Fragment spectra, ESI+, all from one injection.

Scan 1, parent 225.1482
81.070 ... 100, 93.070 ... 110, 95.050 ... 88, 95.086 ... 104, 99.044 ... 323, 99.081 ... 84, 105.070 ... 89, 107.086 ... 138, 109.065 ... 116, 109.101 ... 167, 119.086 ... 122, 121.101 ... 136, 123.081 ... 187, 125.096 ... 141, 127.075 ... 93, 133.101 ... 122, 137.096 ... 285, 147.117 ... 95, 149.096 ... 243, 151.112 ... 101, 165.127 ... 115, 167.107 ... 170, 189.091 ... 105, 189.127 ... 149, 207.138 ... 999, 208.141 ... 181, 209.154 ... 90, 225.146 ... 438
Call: Ion formula C13H21O3+; adduct and structure open. Estimated probability 1.00. Elutes at 168 s.
Peak formulas, by exact mass: 225.146 precursor | 207.138 C13H19O2+ (loss of H2O) | 189.127 C13H17O+ (loss of 2 H2O) | 167.107 C10H15O2+ (loss of C3H6O) | 165.127 C11H17O+ (loss of C2H4O2) | 151.112 C10H15O+ (loss of C3H6O2) | 149.096 C10H13O+ (loss of C3H8O2) | 147.117 C11H15+ (loss of C2H6O3) | 137.096 C9H13O+ (loss of C4H8O2) | 133.101 C10H13+ (loss of C3H8O3) | 127.075 C7H11O2+ (loss of C6H10O) | 125.096 C8H13O+ | 121.101 C9H13+ | 119.086 C9H11+ | 109.101 C8H13+ | 109.065 C7H9O+ | 107.086 C8H11+ | 105.070 C8H9+ | 99.081 C6H11O+ | 99.044 C5H7O2+ | 95.086 C7H11+ | 95.050 C6H7O+ | 93.070 C7H9+ | 81.070 C6H9+

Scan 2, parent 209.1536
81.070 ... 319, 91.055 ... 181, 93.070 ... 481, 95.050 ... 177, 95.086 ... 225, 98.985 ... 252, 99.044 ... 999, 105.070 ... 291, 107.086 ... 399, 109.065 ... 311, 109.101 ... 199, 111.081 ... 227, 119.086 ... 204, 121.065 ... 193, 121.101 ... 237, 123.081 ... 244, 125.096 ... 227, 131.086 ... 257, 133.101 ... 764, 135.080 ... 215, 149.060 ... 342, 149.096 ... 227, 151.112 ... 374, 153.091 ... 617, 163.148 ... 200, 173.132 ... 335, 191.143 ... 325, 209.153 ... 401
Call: Ion formula C13H21O2+; adduct and structure open. Estimated probability 1.00. Elutes at 170 s.
Peak formulas, by exact mass: 209.153 precursor | 191.143 C13H19O+ (loss of H2O) | 173.132 C13H17+ (loss of 2 H2O) | 163.148 C12H19+ (loss of CH2O2) | 153.091 C9H13O2+ (loss of C4H8) | 151.112 C10H15O+ (loss of C3H6O) | 149.096 C10H13O+ (loss of C3H8O) | 133.101 C10H13+ (loss of C3H8O2) | 131.086 C10H11+ (loss of C3H10O2) | 125.096 C8H13O+ (loss of C5H8O) | 121.101 C9H13+ (loss of C4H8O2) | 121.065 C8H9O+ (loss of C5H12O) | 119.086 C9H11+ (loss of C4H10O2) | 111.081 C7H11O+ (loss of C6H10O) | 109.101 C8H13+ | 109.065 C7H9O+ | 107.086 C8H11+ | 105.070 C8H9+ | 99.044 C5H7O2+ | 95.086 C7H11+ | 95.050 C6H7O+ | 93.070 C7H9+ | 91.055 C7H7+ | 81.070 C6H9+

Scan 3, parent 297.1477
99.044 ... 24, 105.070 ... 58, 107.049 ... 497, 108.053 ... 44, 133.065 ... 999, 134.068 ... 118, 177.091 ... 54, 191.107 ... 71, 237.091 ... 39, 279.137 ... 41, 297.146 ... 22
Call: Ion formula C19H21O3+; adduct and structure open. Estimated probability 1.00. Elutes at 176 s.
Peak formulas, by exact mass: 297.146 precursor | 191.107 C12H15O2+ | 177.091 C11H13O2+ | 133.065 C9H9O+ | 107.049 C7H7O+ | 105.070 C8H9+

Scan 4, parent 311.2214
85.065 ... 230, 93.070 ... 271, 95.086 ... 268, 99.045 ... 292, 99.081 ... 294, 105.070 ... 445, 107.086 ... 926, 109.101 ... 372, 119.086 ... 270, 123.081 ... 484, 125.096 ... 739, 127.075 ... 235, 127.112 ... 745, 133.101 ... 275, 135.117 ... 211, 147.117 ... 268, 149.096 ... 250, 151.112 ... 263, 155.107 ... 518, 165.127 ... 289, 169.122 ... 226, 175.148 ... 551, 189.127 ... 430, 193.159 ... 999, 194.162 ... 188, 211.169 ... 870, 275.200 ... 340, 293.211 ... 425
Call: Ion formula C18H31O4+; adduct and structure open. Estimated probability 1.00. Elutes at 205 s.
Peak formulas, by exact mass: 293.211 C18H29O3+ (loss of H2O) | 275.200 C18H27O2+ (loss of 2 H2O) | 211.169 C13H23O2+ | 193.159 C13H21O+ | 175.148 C13H19+ | 169.122 C10H17O2+ | 165.127 C11H17O+ | 155.107 C9H15O2+ | 151.112 C10H15O+ | 149.096 C10H13O+ | 147.117 C11H15+ | 135.117 C10H15+ | 133.101 C10H13+ | 127.112 C8H15O+ | 127.075 C7H11O2+ | 125.096 C8H13O+ | 119.086 C9H11+ | 109.101 C8H13+ | 107.086 C8H11+ | 105.070 C8H9+ | 99.081 C6H11O+ | 99.045 C5H7O2+ | 95.086 C7H11+ | 93.070 C7H9+ | 85.065 C5H9O+

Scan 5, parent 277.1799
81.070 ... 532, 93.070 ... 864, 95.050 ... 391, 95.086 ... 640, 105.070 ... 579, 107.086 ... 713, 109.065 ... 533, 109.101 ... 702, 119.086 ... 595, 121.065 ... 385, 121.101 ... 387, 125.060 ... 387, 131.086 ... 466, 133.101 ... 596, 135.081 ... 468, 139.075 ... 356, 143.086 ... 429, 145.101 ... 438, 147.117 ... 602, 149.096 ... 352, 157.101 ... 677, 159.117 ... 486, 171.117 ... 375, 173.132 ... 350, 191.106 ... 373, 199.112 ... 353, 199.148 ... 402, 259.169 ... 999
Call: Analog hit: 8-[3-oxo-2-[(E)-pent-2-enyl]cyclopenten-1-yl]octanoic acid | CCC=CCC1=C(CCCCCCCC(=O)O)CCC1=O | [M+H]+ | delta -16.0313 | -CH4. Formula C17H24O3, [M+H]+. The link is tentative. Elutes at 171 s.
Peak formulas, by exact mass: 259.169 C17H23O2+ (loss of H2O) | 173.132 C13H17+ | 159.117 C12H15+ | 157.101 C12H13+ | 149.096 C10H13O+ | 147.117 C11H15+ | 145.101 C11H13+ | 143.086 C11H11+ | 133.101 C10H13+ | 131.086 C10H11+ | 121.101 C9H13+ | 121.065 C8H9O+ | 119.086 C9H11+ | 109.101 C8H13+ | 109.065 C7H9O+ | 107.086 C8H11+ | 105.070 C8H9+ | 95.086 C7H11+ | 95.050 C6H7O+ | 93.070 C7H9+ | 81.070 C6H9+

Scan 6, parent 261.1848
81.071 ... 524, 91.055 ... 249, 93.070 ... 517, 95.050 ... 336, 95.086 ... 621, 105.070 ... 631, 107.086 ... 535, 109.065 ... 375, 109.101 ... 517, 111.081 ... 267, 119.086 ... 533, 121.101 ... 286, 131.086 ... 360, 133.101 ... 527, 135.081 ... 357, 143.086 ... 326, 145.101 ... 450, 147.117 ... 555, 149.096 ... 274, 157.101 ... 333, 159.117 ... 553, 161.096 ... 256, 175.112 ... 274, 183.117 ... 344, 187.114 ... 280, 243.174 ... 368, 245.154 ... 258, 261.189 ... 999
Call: No annotation. Elutes at 196 s.

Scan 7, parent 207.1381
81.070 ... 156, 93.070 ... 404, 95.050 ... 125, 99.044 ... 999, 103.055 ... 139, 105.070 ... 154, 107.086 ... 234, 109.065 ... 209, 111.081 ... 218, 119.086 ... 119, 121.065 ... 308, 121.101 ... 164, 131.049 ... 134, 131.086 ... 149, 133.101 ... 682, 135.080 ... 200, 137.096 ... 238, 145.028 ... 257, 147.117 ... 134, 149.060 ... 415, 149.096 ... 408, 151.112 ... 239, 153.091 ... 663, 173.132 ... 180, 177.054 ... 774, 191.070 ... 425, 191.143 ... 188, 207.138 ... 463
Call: Ion formula C13H19O2+; adduct and structure open. Estimated probability 0.99. Elutes at 163 s.
Peak formulas, by exact mass: 207.138 precursor | 153.091 C9H13O2+ (loss of C4H6) | 151.112 C10H15O+ (loss of C3H4O) | 149.096 C10H13O+ (loss of C3H6O) | 149.060 C9H9O2+ (loss of C4H10) | 147.117 C11H15+ (loss of C2H4O2) | 137.096 C9H13O+ (loss of C4H6O) | 133.101 C10H13+ (loss of C3H6O2) | 131.086 C10H11+ (loss of C3H8O2) | 121.101 C9H13+ (loss of C4H6O2) | 121.065 C8H9O+ (loss of C5H10O) | 119.086 C9H11+ (loss of C4H8O2) | 111.081 C7H11O+ (loss of C6H8O) | 109.065 C7H9O+ (loss of C6H10O) | 107.086 C8H11+ | 105.070 C8H9+ | 103.055 C8H7+ | 99.044 C5H7O2+ | 95.050 C6H7O+ | 93.070 C7H9+ | 81.070 C6H9+

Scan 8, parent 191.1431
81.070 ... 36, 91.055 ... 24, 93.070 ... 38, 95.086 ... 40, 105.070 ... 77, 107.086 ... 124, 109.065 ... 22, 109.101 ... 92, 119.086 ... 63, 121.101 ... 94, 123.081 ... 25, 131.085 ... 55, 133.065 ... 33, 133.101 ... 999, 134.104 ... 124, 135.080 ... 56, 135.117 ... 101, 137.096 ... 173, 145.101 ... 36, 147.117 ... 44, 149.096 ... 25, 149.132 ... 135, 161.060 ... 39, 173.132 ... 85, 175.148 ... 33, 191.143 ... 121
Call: Ion formula C13H19O+; adduct and structure open. Estimated probability 1.00. Elutes at 194 s.
Candidates, with the chance of each: 0.04 CC1=CC(=O)CC(C)(C)C1C=CC(C)O as [M+H-H2O]+ | 0.04 4-(2,6,6-Trimethylcyclohexa-1,3-dienyl)but-3-en-2-one, CC(=O)C=CC1=C(C)C=CCC1(C)C as [M+H]+ | 0.04 CC(=O)C=CC1C(C)=CCC(O)C1(C)C as [M+H-H2O]+ | 0.03 Megastigmatrienone, C=CC=CC1C(C)=CC(=O)CC1(C)C as [M+H]+ | 0.85 not listed
Peak formulas, by exact mass: 191.143 precursor | 173.132 C13H17+ (loss of H2O) | 149.132 C11H17+ (loss of C2H2O) | 147.117 C11H15+ (loss of C2H4O) | 137.096 C9H13O+ (loss of C4H6) | 135.117 C10H15+ (loss of C3H4O) | 133.101 C10H13+ (loss of C3H6O) | 131.085 C10H11+ (loss of C3H8O) | 121.101 C9H13+ (loss of C4H6O) | 119.086 C9H11+ (loss of C4H8O) | 109.101 C8H13+ (loss of C5H6O) | 107.086 C8H11+ (loss of C5H8O) | 105.070 C8H9+ (loss of C5H10O)

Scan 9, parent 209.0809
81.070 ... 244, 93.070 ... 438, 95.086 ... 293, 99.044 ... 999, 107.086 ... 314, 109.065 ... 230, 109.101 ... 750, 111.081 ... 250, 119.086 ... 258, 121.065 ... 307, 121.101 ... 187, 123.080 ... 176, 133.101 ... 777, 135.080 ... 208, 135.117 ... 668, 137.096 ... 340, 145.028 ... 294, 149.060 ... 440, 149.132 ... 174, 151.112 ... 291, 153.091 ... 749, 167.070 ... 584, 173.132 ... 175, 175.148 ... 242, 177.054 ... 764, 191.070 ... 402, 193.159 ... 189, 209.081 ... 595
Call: Ion formula C11H13O4+; adduct and structure open. Estimated probability 1.00. Elutes at 164 s.
Peak formulas, by exact mass: 209.081 precursor | 191.070 C11H11O3+ (loss of H2O) | 177.054 C10H9O3+ (loss of CH4O) | 167.070 C9H11O3+ (loss of C2H2O) | 153.091 C9H13O2+ (loss of C2O2) | 149.060 C9H9O2+ (loss of C2H4O2) | 145.028 C9H5O2+ (loss of C2H8O2) | 137.096 C9H13O+ (loss of C2O3) | 121.101 C9H13+ (loss of C2O4) | 121.065 C8H9O+ (loss of C3H4O3) | 119.086 C9H11+ (loss of C2H2O4) | 111.081 C7H11O+ (loss of C4H2O3) | 109.101 C8H13+ (loss of C3O4) | 109.065 C7H9O+ | 107.086 C8H11+ | 99.044 C5H7O2+ | 95.086 C7H11+ | 93.070 C7H9+ | 81.070 C6H9+

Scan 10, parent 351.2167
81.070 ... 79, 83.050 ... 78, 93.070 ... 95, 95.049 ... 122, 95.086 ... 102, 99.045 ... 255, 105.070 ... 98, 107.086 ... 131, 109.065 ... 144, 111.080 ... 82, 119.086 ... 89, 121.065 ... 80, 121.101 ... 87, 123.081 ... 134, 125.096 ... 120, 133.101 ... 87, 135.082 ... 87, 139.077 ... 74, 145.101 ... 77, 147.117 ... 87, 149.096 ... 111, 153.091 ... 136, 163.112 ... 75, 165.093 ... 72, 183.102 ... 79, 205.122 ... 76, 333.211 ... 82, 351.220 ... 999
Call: Unassigned. Elutes at 193 s.

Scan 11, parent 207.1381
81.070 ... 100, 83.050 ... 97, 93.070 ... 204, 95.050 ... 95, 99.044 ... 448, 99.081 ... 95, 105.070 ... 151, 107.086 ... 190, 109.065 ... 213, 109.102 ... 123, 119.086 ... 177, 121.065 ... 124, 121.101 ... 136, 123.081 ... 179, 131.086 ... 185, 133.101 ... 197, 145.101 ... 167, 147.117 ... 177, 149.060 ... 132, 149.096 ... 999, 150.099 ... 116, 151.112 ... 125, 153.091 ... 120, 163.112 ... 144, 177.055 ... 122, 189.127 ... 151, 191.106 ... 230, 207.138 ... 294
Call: Ion formula C13H19O2+; adduct and structure open. Estimated probability 1.00. Elutes at 186 s.
Peak formulas, by exact mass: 207.138 precursor | 191.106 C12H15O2+ (loss of CH4) | 189.127 C13H17O+ (loss of H2O) | 163.112 C11H15O+ (loss of C2H4O) | 153.091 C9H13O2+ (loss of C4H6) | 151.112 C10H15O+ (loss of C3H4O) | 149.096 C10H13O+ (loss of C3H6O) | 149.060 C9H9O2+ (loss of C4H10) | 147.117 C11H15+ (loss of C2H4O2) | 145.101 C11H13+ (loss of C2H6O2) | 133.101 C10H13+ (loss of C3H6O2) | 131.086 C10H11+ (loss of C3H8O2) | 121.101 C9H13+ (loss of C4H6O2) | 121.065 C8H9O+ (loss of C5H10O) | 119.086 C9H11+ (loss of C4H8O2) | 109.102 C8H13+ (loss of C5H6O2) | 109.065 C7H9O+ (loss of C6H10O) | 107.086 C8H11+ | 105.070 C8H9+ | 99.081 C6H11O+ | 99.044 C5H7O2+ | 95.050 C6H7O+ | 93.070 C7H9+ | 83.050 C5H7O+ | 81.070 C6H9+

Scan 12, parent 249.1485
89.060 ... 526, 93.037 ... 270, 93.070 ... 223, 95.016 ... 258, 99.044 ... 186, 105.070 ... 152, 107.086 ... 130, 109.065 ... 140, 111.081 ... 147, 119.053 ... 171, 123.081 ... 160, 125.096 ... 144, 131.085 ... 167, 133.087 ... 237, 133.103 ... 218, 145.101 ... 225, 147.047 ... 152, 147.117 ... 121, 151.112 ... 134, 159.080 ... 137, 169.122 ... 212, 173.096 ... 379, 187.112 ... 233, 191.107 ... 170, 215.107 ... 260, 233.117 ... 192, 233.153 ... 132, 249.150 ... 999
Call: Ion C15H21O3+, likely [M+H]+ of C15H20O3; structure open. Estimated probability 0.98. Elutes at 163 s.
Peak formulas, by exact mass: 249.150 precursor | 233.117 C14H17O3+ (loss of CH4) | 215.107 C14H15O2+ (loss of CH6O) | 191.107 C12H15O2+ (loss of C3H6O) | 187.112 C13H15O+ (loss of C2H6O2) | 173.096 C12H13O+ (loss of C3H8O2) | 169.122 C10H17O2+ (loss of C5H4O) | 159.080 C11H11O+ (loss of C4H10O2) | 151.112 C10H15O+ (loss of C5H6O2) | 147.117 C11H15+ | 145.101 C11H13+ | 131.085 C10H11+ | 125.096 C8H13O+ | 111.081 C7H11O+ | 109.065 C7H9O+ | 107.086 C8H11+ | 105.070 C8H9+ | 99.044 C5H7O2+ | 93.070 C7H9+

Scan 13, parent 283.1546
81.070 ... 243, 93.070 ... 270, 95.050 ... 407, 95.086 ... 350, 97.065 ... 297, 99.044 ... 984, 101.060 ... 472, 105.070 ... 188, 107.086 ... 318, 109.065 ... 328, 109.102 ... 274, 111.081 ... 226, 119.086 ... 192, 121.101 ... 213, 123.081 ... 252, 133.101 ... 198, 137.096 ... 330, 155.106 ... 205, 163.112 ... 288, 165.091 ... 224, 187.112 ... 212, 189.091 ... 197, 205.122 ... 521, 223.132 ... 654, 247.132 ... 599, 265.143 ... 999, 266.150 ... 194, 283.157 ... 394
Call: Ion C15H23O5+, likely [M+H]+ of C15H22O5; structure open. Estimated probability 0.92. Elutes at 182 s.
Candidates for C15H22O5 [M+H]+, with the chance of each: 0.11 artemisinin, CC1CCC2C(C)C(=O)OC3OC4(C)CCC1C32OO4 | 0.08 CC(C=CC1(O)C2(C)COC1(C)CC(O)C2)=CC(=O)O | 0.04 CC1CCC2C3(COC4OC5(C)CCC1C42OO5)CO3 | 0.04 Merulin C, (rel)-, CC1(C)C=CC(=O)C2(C)OOC3CC12CCC3(O)CO | 0.73 not listed
Peak formulas, by exact mass: 283.157 precursor | 265.143 C15H21O4+ (loss of H2O) | 247.132 C15H19O3+ (loss of 2 H2O) | 223.132 C13H19O3+ (loss of C2H4O2) | 205.122 C13H17O2+ (loss of C2H6O3) | 189.091 C12H13O2+ (loss of C3H10O3) | 187.112 C13H15O+ (loss of C2H8O4) | 165.091 C10H13O2+ | 163.112 C11H15O+ | 155.106 C9H15O2+ | 137.096 C9H13O+ | 133.101 C10H13+ | 121.101 C9H13+ | 119.086 C9H11+ | 111.081 C7H11O+ | 109.102 C8H13+ | 109.065 C7H9O+ | 107.086 C8H11+ | 105.070 C8H9+ | 101.060 C5H9O2+ | 99.044 C5H7O2+ | 97.065 C6H9O+ | 95.086 C7H11+ | 95.050 C6H7O+ | 93.070 C7H9+ | 81.070 C6H9+

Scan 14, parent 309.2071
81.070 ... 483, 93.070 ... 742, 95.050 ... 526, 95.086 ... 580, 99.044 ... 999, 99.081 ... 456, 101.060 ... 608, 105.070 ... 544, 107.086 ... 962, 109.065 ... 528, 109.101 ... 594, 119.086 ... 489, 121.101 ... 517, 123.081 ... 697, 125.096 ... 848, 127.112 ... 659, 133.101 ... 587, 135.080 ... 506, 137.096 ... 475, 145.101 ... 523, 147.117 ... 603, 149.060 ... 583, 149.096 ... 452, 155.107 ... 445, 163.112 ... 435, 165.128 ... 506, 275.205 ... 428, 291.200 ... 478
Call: Ion formula C18H29O4+; adduct and structure open. Estimated probability 1.00. Elutes at 193 s.
Peak formulas, by exact mass: 165.128 C11H17O+ | 163.112 C11H15O+ | 155.107 C9H15O2+ | 149.096 C10H13O+ | 149.060 C9H9O2+ | 147.117 C11H15+ | 145.101 C11H13+ | 137.096 C9H13O+ | 133.101 C10H13+ | 127.112 C8H15O+ | 125.096 C8H13O+ | 121.101 C9H13+ | 119.086 C9H11+ | 109.101 C8H13+ | 109.065 C7H9O+ | 107.086 C8H11+ | 105.070 C8H9+ | 101.060 C5H9O2+ | 99.081 C6H11O+ | 99.044 C5H7O2+ | 95.086 C7H11+ | 95.050 C6H7O+ | 93.070 C7H9+ | 81.070 C6H9+

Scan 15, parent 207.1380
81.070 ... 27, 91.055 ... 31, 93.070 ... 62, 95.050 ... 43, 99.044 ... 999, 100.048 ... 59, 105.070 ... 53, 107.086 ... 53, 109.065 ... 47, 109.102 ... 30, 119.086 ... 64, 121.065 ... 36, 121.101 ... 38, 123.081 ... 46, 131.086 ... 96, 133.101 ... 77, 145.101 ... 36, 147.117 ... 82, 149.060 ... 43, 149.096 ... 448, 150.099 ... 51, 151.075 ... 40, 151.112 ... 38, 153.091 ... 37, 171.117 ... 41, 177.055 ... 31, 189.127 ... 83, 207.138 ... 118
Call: Ion formula C13H19O2+; adduct and structure open. Estimated probability 0.99. Elutes at 180 s.
Peak formulas, by exact mass: 207.138 precursor | 189.127 C13H17O+ (loss of H2O) | 171.117 C13H15+ (loss of 2 H2O) | 149.096 C10H13O+ (loss of C3H6O) | 149.060 C9H9O2+ (loss of C4H10) | 147.117 C11H15+ (loss of C2H4O2) | 133.101 C10H13+ (loss of C3H6O2) | 131.086 C10H11+ (loss of C3H8O2) | 119.086 C9H11+ (loss of C4H8O2) | 109.065 C7H9O+ (loss of C6H10O) | 107.086 C8H11+ | 105.070 C8H9+ | 99.044 C5H7O2+ | 95.050 C6H7O+ | 93.070 C7H9+

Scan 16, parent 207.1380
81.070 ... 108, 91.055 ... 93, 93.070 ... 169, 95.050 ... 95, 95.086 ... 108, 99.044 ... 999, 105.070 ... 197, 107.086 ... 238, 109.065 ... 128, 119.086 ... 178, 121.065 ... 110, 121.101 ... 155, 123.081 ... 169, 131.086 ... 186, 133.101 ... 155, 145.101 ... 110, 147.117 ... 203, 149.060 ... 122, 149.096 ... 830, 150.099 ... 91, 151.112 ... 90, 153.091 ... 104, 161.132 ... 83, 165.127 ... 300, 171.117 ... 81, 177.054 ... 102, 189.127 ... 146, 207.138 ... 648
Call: Ion formula C13H19O2+; adduct and structure open. Estimated probability 0.99. Elutes at 192 s.
Peak formulas, by exact mass: 207.138 precursor | 189.127 C13H17O+ (loss of H2O) | 171.117 C13H15+ (loss of 2 H2O) | 165.127 C11H17O+ (loss of C2H2O) | 161.132 C12H17+ (loss of CH2O2) | 153.091 C9H13O2+ (loss of C4H6) | 151.112 C10H15O+ (loss of C3H4O) | 149.096 C10H13O+ (loss of C3H6O) | 149.060 C9H9O2+ (loss of C4H10) | 147.117 C11H15+ (loss of C2H4O2) | 145.101 C11H13+ (loss of C2H6O2) | 133.101 C10H13+ (loss of C3H6O2) | 131.086 C10H11+ (loss of C3H8O2) | 121.101 C9H13+ (loss of C4H6O2) | 121.065 C8H9O+ (loss of C5H10O) | 119.086 C9H11+ (loss of C4H8O2) | 109.065 C7H9O+ (loss of C6H10O) | 107.086 C8H11+ | 105.070 C8H9+ | 99.044 C5H7O2+ | 95.086 C7H11+ | 95.050 C6H7O+ | 93.070 C7H9+ | 91.055 C7H7+ | 81.070 C6H9+

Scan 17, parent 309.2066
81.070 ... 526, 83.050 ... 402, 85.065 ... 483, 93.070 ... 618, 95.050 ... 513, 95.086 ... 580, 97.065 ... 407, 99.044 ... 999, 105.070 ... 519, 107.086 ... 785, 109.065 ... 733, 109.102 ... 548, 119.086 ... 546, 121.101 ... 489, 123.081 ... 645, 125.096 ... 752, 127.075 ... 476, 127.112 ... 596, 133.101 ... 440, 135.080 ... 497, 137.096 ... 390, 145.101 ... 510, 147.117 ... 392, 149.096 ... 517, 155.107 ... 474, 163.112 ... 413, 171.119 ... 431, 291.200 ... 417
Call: Ion formula C18H29O4+; adduct and structure open. Estimated probability 1.00. Elutes at 180 s.
Peak formulas, by exact mass: 163.112 C11H15O+ | 155.107 C9H15O2+ | 149.096 C10H13O+ | 147.117 C11H15+ | 145.101 C11H13+ | 137.096 C9H13O+ | 133.101 C10H13+ | 127.112 C8H15O+ | 127.075 C7H11O2+ | 125.096 C8H13O+ | 121.101 C9H13+ | 119.086 C9H11+ | 109.102 C8H13+ | 109.065 C7H9O+ | 107.086 C8H11+ | 105.070 C8H9+ | 99.044 C5H7O2+ | 97.065 C6H9O+ | 95.086 C7H11+ | 95.050 C6H7O+ | 93.070 C7H9+ | 85.065 C5H9O+ | 83.050 C5H7O+ | 81.070 C6H9+

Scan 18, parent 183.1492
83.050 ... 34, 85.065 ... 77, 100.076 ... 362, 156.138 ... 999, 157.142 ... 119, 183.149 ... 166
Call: Ion formula C10H19N2O+; adduct and structure open. Estimated probability 1.00. Elutes at 176 s.
Peak formulas, by exact mass: 183.149 precursor | 156.138 C9H18NO+ (loss of HCN) | 100.076 C5H10NO+ (loss of C5H9N) | 85.065 C5H9O+ (loss of C5H10N2)

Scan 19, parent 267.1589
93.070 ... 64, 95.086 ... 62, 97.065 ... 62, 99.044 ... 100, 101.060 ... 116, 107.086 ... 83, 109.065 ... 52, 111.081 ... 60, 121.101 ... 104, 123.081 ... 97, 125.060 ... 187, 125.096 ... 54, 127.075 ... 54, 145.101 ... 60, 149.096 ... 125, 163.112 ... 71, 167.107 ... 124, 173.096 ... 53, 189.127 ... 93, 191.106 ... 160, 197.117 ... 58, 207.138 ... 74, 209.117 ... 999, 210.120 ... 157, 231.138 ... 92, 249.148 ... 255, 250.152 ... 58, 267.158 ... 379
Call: Ion formula C15H23O4+; adduct and structure open. Estimated probability 1.00. Elutes at 163 s.
Peak formulas, by exact mass: 267.158 precursor | 249.148 C15H21O3+ (loss of H2O) | 231.138 C15H19O2+ (loss of 2 H2O) | 209.117 C12H17O3+ (loss of C3H6O) | 207.138 C13H19O2+ (loss of C2H4O2) | 197.117 C11H17O3+ (loss of C4H6O) | 191.106 C12H15O2+ (loss of C3H8O2) | 189.127 C13H17O+ (loss of C2H6O3) | 173.096 C12H13O+ (loss of C3H10O3) | 167.107 C10H15O2+ | 163.112 C11H15O+ | 149.096 C10H13O+ | 145.101 C11H13+ | 127.075 C7H11O2+ | 125.096 C8H13O+ | 125.060 C7H9O2+ | 121.101 C9H13+ | 111.081 C7H11O+ | 109.065 C7H9O+ | 107.086 C8H11+ | 101.060 C5H9O2+ | 99.044 C5H7O2+ | 97.065 C6H9O+ | 95.086 C7H11+ | 93.070 C7H9+

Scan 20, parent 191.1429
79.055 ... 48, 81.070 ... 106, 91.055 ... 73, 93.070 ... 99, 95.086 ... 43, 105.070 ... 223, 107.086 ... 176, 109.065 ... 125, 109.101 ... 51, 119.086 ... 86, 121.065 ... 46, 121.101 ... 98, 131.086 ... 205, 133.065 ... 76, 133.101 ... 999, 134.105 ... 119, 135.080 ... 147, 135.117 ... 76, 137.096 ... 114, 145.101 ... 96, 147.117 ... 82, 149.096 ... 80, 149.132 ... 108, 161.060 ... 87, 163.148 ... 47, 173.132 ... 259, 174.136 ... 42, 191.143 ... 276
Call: Ion formula C13H19O+; adduct and structure open. Estimated probability 1.00. Elutes at 163 s.
Peak formulas, by exact mass: 191.143 precursor | 173.132 C13H17+ (loss of H2O) | 163.148 C12H19+ (loss of CO) | 149.132 C11H17+ (loss of C2H2O) | 149.096 C10H13O+ (loss of C3H6) | 147.117 C11H15+ (loss of C2H4O) | 145.101 C11H13+ (loss of C2H6O) | 137.096 C9H13O+ (loss of C4H6) | 135.117 C10H15+ (loss of C3H4O) | 133.101 C10H13+ (loss of C3H6O) | 133.065 C9H9O+ (loss of C4H10) | 131.086 C10H11+ (loss of C3H8O) | 121.101 C9H13+ (loss of C4H6O) | 121.065 C8H9O+ (loss of C5H10) | 119.086 C9H11+ (loss of C4H8O) | 109.101 C8H13+ (loss of C5H6O) | 109.065 C7H9O+ (loss of C6H10) | 107.086 C8H11+ (loss of C5H8O) | 105.070 C8H9+ (loss of C5H10O) | 95.086 C7H11+ (loss of C6H8O) | 93.070 C7H9+ (loss of C6H10O) | 91.055 C7H7+ | 81.070 C6H9+ | 79.055 C6H7+

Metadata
Listed for the study as a whole: Homo sapiens, environmental samples
Instrument: Orbitrap (Q-Exactive)
Study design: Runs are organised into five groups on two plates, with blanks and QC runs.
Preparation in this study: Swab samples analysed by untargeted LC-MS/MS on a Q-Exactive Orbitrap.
Sample metadata: material: swab
